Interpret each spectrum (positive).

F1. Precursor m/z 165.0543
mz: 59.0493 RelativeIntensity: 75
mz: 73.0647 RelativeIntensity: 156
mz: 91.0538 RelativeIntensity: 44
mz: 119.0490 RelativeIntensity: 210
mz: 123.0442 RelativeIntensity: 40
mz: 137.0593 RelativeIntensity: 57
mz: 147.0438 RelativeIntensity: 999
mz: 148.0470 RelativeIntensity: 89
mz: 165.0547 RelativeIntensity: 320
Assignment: Composition C9H9O3+; not identified further. Estimated probability 1.00. Observed at 411 s.
Peaks:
91.0538 C7H7+ (C2H2O3 lost)
119.0490 C8H7O+ (CH2O2 lost)
123.0442 C7H7O2+ (C2H2O lost)
137.0593 C8H9O2+ (CO lost)
147.0438 C9H7O2+ (H2O lost)
165.0547 C9H9O3+ (precursor)

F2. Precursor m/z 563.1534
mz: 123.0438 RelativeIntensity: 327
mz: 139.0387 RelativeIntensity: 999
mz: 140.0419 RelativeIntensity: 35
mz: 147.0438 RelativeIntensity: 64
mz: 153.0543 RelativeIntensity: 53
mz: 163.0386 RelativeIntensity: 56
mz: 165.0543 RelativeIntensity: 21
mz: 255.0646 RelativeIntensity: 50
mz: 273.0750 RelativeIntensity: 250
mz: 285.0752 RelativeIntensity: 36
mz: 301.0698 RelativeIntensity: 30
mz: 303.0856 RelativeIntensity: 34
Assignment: Composition C30H27O11+; not identified further. Likely class: Flavonoids. Estimated probability 0.99. Observed at 412 s.
Peaks:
123.0438 C7H7O2+
139.0387 C7H7O3+
147.0438 C9H7O2+
153.0543 C8H9O3+
163.0386 C9H7O3+
255.0646 C15H11O4+
273.0750 C15H13O5+

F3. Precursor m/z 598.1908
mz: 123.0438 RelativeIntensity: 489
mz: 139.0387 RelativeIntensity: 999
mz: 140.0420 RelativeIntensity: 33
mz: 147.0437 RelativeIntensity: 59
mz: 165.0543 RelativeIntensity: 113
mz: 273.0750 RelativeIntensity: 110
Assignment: Likely formula C30H28O12 ([M+NH4]+, ion C30H32NO12+). Likely class: Flavonoids. Estimated probability 0.98. Observed at 412 s.
Peaks:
123.0438 C7H7O2+
139.0387 C7H7O3+
147.0437 C9H7O2+
165.0543 C9H9O3+
273.0750 C15H13O5+
Candidates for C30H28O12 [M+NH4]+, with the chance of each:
Gambiriin A1, Oc1cc(O)c(CC(O)C(c2ccc(O)c(O)c2)c2c(O)cc(O)c3c2OC(c2ccc(O)c(O)c2)C(O)C3)c(O)c1 (0.22)
Gambiriin A3, Oc1cc(O)c(CC(O)C(c2ccc(O)c(O)c2)c2c(O)cc3c(c2O)CC(O)C(c2ccc(O)c(O)c2)O3)c(O)c1 (0.09)
not listed (0.69)

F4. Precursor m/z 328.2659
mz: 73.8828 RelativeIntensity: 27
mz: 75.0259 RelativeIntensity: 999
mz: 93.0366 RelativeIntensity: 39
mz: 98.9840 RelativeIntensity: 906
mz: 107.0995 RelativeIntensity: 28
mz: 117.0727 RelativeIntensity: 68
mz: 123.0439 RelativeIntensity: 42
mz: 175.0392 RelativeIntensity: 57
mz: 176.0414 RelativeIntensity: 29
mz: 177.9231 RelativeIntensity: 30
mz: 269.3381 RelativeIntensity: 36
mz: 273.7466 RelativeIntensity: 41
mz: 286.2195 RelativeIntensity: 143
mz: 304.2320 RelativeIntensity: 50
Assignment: Not annotated. Observed at 413 s.

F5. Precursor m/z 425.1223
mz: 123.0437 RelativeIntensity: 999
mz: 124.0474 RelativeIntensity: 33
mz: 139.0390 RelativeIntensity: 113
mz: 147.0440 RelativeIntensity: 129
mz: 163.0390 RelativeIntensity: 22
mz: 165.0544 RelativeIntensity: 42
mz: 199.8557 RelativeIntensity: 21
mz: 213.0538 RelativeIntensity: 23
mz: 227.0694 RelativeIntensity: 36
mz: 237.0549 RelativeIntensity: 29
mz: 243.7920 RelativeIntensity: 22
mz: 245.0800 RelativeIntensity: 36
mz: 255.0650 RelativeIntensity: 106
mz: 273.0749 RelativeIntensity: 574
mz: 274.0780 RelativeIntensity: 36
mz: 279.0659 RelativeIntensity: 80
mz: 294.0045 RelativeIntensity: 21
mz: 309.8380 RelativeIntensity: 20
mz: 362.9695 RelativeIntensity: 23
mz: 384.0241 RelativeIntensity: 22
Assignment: Composition C23H21O8+; not identified further. Likely class: Flavonoids. Estimated probability 1.00. Observed at 415 s.
Peaks:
123.0437 C7H7O2+
139.0390 C7H7O3+
147.0440 C9H7O2+
165.0544 C9H9O3+
255.0650 C15H11O4+
273.0749 C15H13O5+
279.0659 C17H11O4+

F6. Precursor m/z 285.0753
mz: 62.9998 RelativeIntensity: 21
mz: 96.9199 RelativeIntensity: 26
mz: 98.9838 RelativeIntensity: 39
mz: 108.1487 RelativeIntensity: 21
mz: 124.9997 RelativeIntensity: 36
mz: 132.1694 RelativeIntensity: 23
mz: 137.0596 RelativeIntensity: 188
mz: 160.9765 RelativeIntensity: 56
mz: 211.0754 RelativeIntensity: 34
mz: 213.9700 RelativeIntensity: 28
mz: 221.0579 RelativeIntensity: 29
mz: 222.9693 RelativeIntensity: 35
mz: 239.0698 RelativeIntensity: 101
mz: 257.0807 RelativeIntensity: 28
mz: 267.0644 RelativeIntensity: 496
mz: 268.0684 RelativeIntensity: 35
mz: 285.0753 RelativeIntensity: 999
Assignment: Composition C16H13O5+; not identified further. Estimated probability 1.00. Observed at 421 s.
Peaks:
137.0596 C8H9O2+
211.0754 C14H11O2+ (C2H2O3 lost)
239.0698 C15H11O3+ (CH2O2 lost)
257.0807 C15H13O4+ (CO lost)
267.0644 C16H11O4+ (H2O lost)
285.0753 C16H13O5+ (precursor)

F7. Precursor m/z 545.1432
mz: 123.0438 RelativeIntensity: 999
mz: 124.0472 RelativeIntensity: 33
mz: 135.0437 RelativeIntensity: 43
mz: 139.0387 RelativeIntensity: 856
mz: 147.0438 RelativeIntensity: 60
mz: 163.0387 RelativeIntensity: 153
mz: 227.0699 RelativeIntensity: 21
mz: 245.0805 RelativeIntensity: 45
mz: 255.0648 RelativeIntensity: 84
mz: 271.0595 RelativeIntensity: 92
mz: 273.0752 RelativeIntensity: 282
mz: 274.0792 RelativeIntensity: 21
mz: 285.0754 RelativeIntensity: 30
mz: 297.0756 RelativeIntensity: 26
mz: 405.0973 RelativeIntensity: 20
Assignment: Composition C30H25O10+; not identified further. Likely class: Flavonoids. Estimated probability 0.99. Observed at 422 s.
Peaks:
123.0438 C7H7O2+
135.0437 C8H7O2+
139.0387 C7H7O3+
147.0438 C9H7O2+
163.0387 C9H7O3+
245.0805 C14H13O4+
255.0648 C15H11O4+
271.0595 C15H11O5+
273.0752 C15H13O5+

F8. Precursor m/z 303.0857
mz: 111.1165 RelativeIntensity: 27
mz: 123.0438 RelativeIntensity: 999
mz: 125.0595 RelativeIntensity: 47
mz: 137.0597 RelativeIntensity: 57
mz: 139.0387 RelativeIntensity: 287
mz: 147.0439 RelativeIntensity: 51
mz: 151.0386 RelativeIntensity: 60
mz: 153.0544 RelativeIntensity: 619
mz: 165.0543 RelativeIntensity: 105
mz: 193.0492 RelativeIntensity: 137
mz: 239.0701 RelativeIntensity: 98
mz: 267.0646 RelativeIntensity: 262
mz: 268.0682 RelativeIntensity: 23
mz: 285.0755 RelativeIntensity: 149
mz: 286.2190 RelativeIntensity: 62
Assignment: Likely formula C16H14O6 ([M+H]+, ion C16H15O6+). Estimated probability 0.96. Observed at 423 s.
Peaks:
123.0438 C7H7O2+
125.0595 C7H9O2+
137.0597 C8H9O2+
139.0387 C7H7O3+
147.0439 C9H7O2+
151.0386 C8H7O3+
153.0544 C8H9O3+
165.0543 C9H9O3+
193.0492 C10H9O4+
239.0701 C15H11O3+ (CH2O2 + H2O lost)
267.0646 C16H11O4+ (2 H2O lost)
285.0755 C16H13O5+ (H2O lost)

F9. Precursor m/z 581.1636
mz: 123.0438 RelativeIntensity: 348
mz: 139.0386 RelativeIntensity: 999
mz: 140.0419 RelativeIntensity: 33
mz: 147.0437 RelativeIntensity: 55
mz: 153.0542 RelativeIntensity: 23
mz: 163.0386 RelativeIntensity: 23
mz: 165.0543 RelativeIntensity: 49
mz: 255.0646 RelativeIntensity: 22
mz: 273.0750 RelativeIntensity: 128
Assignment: Composition C30H29O12+; not identified further. Likely class: Flavonoids. Estimated probability 0.99. Observed at 423 s.
Peaks:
123.0438 C7H7O2+
139.0386 C7H7O3+
147.0437 C9H7O2+
165.0543 C9H9O3+
273.0750 C15H13O5+

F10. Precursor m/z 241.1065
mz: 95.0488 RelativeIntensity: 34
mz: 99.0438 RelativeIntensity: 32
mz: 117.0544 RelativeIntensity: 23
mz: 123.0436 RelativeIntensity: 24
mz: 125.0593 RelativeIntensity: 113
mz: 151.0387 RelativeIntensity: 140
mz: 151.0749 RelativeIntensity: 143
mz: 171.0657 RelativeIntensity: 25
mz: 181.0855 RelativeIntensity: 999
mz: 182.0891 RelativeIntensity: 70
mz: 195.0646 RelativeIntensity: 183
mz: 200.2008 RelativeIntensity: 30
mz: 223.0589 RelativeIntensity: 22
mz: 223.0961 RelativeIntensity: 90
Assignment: Likely formula C12H16O5 ([M+H]+, ion C12H17O5+). Estimated probability 0.99. Observed at 427 s.
Peaks:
125.0593 C7H9O2+
151.0387 C8H7O3+ (C4H10O2 lost)
151.0749 C9H11O2+ (C3H6O3 lost)
181.0855 C10H13O3+ (C2H4O2 lost)
195.0646 C10H11O4+ (C2H6O lost)
223.0961 C12H15O4+ (H2O lost)
Candidates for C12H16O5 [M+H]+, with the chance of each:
ethyl 3-hydroxy-3-(4-hydroxy-3-methoxyphenyl)propanoate, CCOC(=O)CC(O)c1ccc(O)c(OC)c1 (0.26)
not listed (0.74)

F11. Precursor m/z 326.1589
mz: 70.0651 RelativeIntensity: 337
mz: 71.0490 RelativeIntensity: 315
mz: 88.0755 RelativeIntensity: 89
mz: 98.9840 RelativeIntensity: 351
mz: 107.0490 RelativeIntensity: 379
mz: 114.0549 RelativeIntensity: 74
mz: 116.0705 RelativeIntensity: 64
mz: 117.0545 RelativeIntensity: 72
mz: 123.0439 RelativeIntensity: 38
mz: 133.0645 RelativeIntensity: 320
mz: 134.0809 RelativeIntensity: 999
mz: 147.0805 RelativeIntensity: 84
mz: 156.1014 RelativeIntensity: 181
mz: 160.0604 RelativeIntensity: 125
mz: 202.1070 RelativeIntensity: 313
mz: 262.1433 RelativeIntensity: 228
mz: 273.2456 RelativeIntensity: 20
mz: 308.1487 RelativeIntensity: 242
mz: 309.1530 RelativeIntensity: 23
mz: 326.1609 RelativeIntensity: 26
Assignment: Likely formula C16H23NO6 ([M+H]+, ion C16H24NO6+). Estimated probability 0.99. Observed at 431 s.
Peaks:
70.0651 C4H8N+
71.0490 C4H7O+
88.0755 C4H10NO+
107.0490 C7H7O+
114.0549 C5H8NO2+
116.0705 C5H10NO2+
117.0545 C5H9O3+
133.0645 C9H9O+
134.0809 C5H12NO3+
147.0805 C10H11O+
156.1014 C8H14NO2+
160.0604 C6H10NO4+
202.1070 C9H16NO4+
262.1433 C15H20NO3+ (CH2O2 + H2O lost)
308.1487 C16H22NO5+ (H2O lost)
326.1609 C16H24NO6+ (precursor)

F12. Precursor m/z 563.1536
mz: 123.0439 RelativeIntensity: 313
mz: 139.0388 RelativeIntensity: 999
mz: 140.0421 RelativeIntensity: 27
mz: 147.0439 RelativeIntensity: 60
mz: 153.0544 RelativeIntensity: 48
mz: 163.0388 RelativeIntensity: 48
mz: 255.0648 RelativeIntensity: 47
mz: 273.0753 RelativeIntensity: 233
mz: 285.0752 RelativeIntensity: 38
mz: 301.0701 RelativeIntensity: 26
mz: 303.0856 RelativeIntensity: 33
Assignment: Composition C30H27O11+; not identified further. Likely class: Flavonoids. Estimated probability 0.99. Observed at 433 s.
Peaks:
123.0439 C7H7O2+
139.0388 C7H7O3+
147.0439 C9H7O2+
153.0544 C8H9O3+
163.0388 C9H7O3+
255.0648 C15H11O4+
273.0753 C15H13O5+

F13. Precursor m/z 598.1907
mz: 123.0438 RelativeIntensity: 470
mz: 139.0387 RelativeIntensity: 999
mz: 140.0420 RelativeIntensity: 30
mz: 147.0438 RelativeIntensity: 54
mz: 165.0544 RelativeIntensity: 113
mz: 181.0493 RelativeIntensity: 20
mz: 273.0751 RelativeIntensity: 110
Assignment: Likely formula C30H28O12 ([M+NH4]+, ion C30H32NO12+). Likely class: Flavonoids. Estimated probability 0.98. Observed at 434 s.
Peaks:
123.0438 C7H7O2+
139.0387 C7H7O3+
147.0438 C9H7O2+
165.0544 C9H9O3+
273.0751 C15H13O5+
Candidates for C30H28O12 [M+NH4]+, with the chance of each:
Gambiriin A1, Oc1cc(O)c(CC(O)C(c2ccc(O)c(O)c2)c2c(O)cc(O)c3c2OC(c2ccc(O)c(O)c2)C(O)C3)c(O)c1 (0.22)
Gambiriin A3, Oc1cc(O)c(CC(O)C(c2ccc(O)c(O)c2)c2c(O)cc3c(c2O)CC(O)C(c2ccc(O)c(O)c2)O3)c(O)c1 (0.09)
not listed (0.69)

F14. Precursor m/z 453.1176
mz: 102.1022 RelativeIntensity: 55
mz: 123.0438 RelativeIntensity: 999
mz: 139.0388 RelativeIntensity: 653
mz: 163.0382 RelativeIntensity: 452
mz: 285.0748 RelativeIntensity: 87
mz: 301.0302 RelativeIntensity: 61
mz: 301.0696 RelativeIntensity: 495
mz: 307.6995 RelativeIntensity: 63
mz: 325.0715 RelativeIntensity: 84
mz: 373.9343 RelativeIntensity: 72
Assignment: Composition C24H21O9+; not identified further. Likely class: Flavonoids. Estimated probability 0.99. Observed at 434 s.
Peaks:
123.0438 C7H7O2+
139.0388 C7H7O3+
163.0382 C9H7O3+
285.0748 C16H13O5+
301.0696 C16H13O6+
325.0715 C18H13O6+

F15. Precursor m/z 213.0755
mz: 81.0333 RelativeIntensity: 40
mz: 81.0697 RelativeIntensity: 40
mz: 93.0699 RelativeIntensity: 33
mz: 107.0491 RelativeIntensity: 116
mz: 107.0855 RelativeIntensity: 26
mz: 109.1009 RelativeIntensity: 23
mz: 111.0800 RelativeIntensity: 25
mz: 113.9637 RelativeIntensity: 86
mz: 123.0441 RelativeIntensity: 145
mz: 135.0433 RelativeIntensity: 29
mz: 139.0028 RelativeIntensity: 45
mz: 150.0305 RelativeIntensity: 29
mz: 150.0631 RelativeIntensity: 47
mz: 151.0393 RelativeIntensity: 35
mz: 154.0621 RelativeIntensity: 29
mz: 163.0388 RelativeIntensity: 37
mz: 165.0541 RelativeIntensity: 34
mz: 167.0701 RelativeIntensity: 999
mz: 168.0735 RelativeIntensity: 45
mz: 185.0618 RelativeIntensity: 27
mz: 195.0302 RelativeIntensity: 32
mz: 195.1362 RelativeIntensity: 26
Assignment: Likely formula C10H12O5 ([M+H]+, ion C10H13O5+). Estimated probability 0.95. Observed at 439 s.
Peaks:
81.0333 C5H5O+
81.0697 C6H9+
107.0491 C7H7O+
123.0441 C7H7O2+ (C3H6O3 lost)
167.0701 C9H11O3+ (CH2O2 lost)
Candidates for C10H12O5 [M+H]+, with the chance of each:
Danielone, COc1cc(C(=O)CO)cc(OC)c1O (0.15)
COc1cc(CC(=O)O)cc(OC)c1O (0.04)
not listed (0.81)

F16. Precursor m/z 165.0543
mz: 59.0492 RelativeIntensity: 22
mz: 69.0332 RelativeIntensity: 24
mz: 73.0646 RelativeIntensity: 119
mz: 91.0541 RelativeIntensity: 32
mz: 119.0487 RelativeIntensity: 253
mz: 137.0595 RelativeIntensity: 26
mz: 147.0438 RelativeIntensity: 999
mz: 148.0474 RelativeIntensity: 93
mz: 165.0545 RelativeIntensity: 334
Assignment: Composition C9H9O3+; not identified further. Likely class: Cinnamic acids and derivatives. Estimated probability 1.00. Observed at 443 s.
Peaks:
119.0487 C8H7O+ (CH2O2 lost)
147.0438 C9H7O2+ (H2O lost)
165.0545 C9H9O3+ (precursor)

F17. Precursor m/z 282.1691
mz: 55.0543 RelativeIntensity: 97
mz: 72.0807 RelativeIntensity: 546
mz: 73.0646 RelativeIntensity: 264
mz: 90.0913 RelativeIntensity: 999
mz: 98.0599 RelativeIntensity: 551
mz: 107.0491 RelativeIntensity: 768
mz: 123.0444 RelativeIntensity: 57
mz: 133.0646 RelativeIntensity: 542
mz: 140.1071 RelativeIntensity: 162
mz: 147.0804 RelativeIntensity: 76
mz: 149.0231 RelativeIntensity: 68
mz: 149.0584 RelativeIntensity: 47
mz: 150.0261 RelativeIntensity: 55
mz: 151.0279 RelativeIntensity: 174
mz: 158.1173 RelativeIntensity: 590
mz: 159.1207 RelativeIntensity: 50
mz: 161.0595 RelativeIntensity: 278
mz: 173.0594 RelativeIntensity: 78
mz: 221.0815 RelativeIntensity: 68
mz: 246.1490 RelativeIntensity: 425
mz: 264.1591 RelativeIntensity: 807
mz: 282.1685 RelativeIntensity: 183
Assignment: Composition C15H24NO4+; not identified further. Estimated probability 0.99. Observed at 447 s.
Peaks:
55.0543 C4H7+
72.0807 C4H10N+
73.0646 C4H9O+
90.0913 C4H12NO+
98.0599 C5H8NO+
107.0491 C7H7O+
123.0444 C7H7O2+
133.0646 C9H9O+
140.1071 C8H14NO+
147.0804 C10H11O+
149.0231 C8H5O3+
158.1173 C8H16NO2+
246.1490 C15H20NO2+ (2 H2O lost)
264.1591 C15H22NO3+ (H2O lost)
282.1685 C15H24NO4+ (precursor)

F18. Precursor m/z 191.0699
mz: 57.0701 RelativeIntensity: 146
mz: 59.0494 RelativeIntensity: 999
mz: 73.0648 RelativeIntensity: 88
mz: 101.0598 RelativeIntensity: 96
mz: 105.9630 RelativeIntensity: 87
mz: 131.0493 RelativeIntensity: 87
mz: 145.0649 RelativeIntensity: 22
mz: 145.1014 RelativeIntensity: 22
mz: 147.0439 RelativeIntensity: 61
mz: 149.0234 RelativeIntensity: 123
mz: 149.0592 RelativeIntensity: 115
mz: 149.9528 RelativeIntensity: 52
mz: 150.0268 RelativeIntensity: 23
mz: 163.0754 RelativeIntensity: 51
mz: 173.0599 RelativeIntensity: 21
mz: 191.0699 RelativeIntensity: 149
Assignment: Composition C11H11O3+; not identified further. May be an in-source fragment. Estimated probability 0.97. Observed at 453 s.
Peaks:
59.0494 C3H7O+
131.0493 C9H7O+ (C2H4O2 lost)
147.0439 C9H7O2+ (C2H4O lost)
149.0234 C8H5O3+ (C3H6 lost)
149.0592 C9H9O2+ (C2H2O lost)
163.0754 C10H11O2+ (CO lost)
191.0699 C11H11O3+ (precursor)

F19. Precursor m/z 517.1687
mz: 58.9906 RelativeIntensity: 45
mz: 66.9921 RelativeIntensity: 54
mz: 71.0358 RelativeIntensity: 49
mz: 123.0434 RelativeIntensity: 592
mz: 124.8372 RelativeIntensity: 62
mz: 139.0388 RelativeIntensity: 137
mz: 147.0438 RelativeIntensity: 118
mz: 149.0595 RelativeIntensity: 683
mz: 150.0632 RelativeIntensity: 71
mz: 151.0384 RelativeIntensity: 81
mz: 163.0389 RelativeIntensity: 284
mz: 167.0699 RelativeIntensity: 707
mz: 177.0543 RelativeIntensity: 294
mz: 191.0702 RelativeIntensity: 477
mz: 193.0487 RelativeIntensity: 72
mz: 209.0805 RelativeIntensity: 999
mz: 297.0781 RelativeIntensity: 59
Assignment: Likely formula C26H28O11 ([M+H]+, ion C26H29O11+). Estimated probability 0.93. Observed at 456 s.
Peaks:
123.0434 C7H7O2+
139.0388 C7H7O3+
147.0438 C9H7O2+
149.0595 C9H9O2+
151.0384 C8H7O3+
163.0389 C9H7O3+
167.0699 C9H11O3+
177.0543 C10H9O3+
191.0702 C11H11O3+
193.0487 C10H9O4+
209.0805 C11H13O4+

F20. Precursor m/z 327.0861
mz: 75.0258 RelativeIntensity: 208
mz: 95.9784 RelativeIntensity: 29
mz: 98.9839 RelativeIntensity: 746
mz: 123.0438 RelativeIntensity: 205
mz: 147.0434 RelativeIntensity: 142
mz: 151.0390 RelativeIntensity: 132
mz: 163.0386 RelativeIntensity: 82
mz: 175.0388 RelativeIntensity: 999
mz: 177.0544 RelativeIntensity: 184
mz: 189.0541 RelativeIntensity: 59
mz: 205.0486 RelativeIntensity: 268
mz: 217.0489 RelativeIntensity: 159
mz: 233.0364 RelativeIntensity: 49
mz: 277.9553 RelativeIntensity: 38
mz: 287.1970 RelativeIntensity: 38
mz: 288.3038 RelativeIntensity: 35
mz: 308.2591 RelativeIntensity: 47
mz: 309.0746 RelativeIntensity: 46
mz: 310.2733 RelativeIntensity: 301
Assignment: Composition C18H15O6+; not identified further. Estimated probability 1.00. Observed at 456 s.
Peaks:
123.0438 C7H7O2+
147.0434 C9H7O2+
151.0390 C8H7O3+
163.0386 C9H7O3+
175.0388 C10H7O3+
177.0544 C10H9O3+
189.0541 C11H9O3+
205.0486 C11H9O4+
217.0489 C12H9O4+
309.0746 C18H13O5+ (H2O lost)

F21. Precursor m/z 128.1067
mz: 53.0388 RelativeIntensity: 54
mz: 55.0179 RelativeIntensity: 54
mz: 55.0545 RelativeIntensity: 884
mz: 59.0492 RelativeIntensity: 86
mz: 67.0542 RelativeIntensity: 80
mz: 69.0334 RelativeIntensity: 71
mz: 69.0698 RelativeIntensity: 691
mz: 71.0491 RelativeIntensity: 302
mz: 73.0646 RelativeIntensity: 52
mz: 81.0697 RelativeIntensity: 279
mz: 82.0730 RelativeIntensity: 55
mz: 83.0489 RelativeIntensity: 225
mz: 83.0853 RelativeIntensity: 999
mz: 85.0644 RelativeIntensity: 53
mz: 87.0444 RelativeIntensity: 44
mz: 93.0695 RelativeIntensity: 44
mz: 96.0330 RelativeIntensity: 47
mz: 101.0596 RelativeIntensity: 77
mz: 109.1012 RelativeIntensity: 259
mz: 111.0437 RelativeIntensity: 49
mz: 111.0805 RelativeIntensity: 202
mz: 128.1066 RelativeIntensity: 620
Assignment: Composition C7H14NO+; not identified further. Estimated probability 0.99. Observed at 457 s.
Peaks:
53.0388 C4H5+ (C3H9NO lost)
55.0179 C3H3O+ (C4H11N lost)
55.0545 C4H7+ (C3H7NO lost)
59.0492 C3H7O+ (C4H7N lost)
67.0542 C5H7+ (C2H7NO lost)
69.0334 C4H5O+ (C3H9N lost)
69.0698 C5H9+ (C2H5NO lost)
71.0491 C4H7O+ (C3H7N lost)
73.0646 C4H9O+ (C3H5N lost)
81.0697 C6H9+ (CH5NO lost)
83.0489 C5H7O+ (C2H7N lost)
83.0853 C6H11+ (CH3NO lost)
85.0644 C5H9O+ (C2H5N lost)
93.0695 C7H9+ (H2O + NH3 lost)
111.0805 C7H11O+ (NH3 lost)
128.1066 C7H14NO+ (precursor)

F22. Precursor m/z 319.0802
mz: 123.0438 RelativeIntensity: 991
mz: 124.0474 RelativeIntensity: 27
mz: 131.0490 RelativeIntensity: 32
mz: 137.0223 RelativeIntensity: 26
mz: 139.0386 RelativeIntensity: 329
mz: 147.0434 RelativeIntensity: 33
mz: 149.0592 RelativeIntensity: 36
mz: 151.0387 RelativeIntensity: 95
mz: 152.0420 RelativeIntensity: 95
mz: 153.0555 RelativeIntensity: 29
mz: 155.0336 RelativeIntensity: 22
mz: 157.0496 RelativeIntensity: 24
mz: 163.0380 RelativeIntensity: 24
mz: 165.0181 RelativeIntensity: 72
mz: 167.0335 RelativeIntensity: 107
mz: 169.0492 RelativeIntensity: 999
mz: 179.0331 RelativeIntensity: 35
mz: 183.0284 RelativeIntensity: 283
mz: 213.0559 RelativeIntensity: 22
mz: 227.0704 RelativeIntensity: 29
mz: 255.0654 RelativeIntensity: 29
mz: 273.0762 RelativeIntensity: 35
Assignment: Likely formula C16H14O7 ([M+H]+, ion C16H15O7+). Estimated probability 0.90. Observed at 460 s.
Peaks:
123.0438 C7H7O2+
139.0386 C7H7O3+
151.0387 C8H7O3+
165.0181 C8H5O4+
167.0335 C8H7O4+
169.0492 C8H9O4+
183.0284 C8H7O5+

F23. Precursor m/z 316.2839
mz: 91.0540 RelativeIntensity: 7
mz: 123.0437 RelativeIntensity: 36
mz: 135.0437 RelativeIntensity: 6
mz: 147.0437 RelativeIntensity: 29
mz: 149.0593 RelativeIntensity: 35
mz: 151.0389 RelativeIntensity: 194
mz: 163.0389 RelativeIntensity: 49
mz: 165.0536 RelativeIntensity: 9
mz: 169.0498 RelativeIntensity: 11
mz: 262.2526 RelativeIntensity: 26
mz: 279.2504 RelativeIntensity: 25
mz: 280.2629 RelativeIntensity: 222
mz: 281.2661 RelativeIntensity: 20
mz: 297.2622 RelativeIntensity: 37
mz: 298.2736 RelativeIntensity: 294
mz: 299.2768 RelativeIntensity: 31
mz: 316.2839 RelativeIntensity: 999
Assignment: Likely formula C18H37NO3 ([M+H]+, ion C18H38NO3+). Estimated probability 0.97. Observed at 461 s.
Peaks:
262.2526 C18H32N+ (3 H2O lost)
280.2629 C18H34NO+ (2 H2O lost)
298.2736 C18H36NO2+ (H2O lost)
316.2839 C18H38NO3+ (precursor)
Candidates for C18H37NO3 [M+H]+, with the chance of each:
Prosopine, CC(O)CCCCCCCCCCC1CCC(O)C(CO)N1 (0.26)
not listed (0.74)

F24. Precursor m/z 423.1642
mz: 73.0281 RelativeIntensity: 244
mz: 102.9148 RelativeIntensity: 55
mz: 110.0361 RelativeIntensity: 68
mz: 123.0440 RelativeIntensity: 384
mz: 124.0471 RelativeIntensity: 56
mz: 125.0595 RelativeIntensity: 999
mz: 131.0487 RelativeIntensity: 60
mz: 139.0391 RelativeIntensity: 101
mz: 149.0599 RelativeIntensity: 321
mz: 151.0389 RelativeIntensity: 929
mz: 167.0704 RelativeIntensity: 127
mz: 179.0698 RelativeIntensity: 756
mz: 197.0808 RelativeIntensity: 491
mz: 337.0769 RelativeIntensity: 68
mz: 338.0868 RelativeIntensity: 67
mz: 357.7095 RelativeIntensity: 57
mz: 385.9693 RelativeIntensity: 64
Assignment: Composition C21H27O9+; not identified further. Estimated probability 0.99. Observed at 463 s.
Peaks:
73.0281 C3H5O2+
123.0440 C7H7O2+
125.0595 C7H9O2+
131.0487 C9H7O+
139.0391 C7H7O3+
149.0599 C9H9O2+
151.0389 C8H7O3+
167.0704 C9H11O3+
179.0698 C10H11O3+
197.0808 C10H13O4+

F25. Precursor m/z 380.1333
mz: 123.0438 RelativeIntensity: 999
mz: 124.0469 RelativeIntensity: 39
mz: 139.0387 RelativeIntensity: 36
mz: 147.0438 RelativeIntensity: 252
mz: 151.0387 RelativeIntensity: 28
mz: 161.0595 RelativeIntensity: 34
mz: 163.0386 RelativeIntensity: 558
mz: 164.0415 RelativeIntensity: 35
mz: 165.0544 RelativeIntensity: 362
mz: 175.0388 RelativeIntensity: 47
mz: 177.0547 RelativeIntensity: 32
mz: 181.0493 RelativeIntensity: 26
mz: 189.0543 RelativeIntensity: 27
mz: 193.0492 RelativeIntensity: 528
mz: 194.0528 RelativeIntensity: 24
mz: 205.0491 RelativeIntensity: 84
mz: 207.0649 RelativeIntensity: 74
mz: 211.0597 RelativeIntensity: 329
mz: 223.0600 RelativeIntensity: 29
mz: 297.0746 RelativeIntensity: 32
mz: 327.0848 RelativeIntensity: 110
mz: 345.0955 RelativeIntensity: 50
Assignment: Likely formula C18H18O8 ([M+NH4]+, ion C18H22NO8+). Likely class: Flavonoids. Estimated probability 1.00. Observed at 464 s.
Peaks:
123.0438 C7H7O2+
147.0438 C9H7O2+
163.0386 C9H7O3+
165.0544 C9H9O3+
175.0388 C10H7O3+
193.0492 C10H9O4+
205.0491 C11H9O4+
207.0649 C11H11O4+
211.0597 C10H11O5+
327.0848 C18H15O6+ (2 H2O + NH3 lost)
345.0955 C18H17O7+ (H2O + NH3 lost)

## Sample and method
Listed for the study as a whole: Aspergillaceae sp., Meruliaceae sp.
Instrument: Q Exactive Plus
Material: unwetted wood shavings
Extract: 50/50 methanol/water
Study: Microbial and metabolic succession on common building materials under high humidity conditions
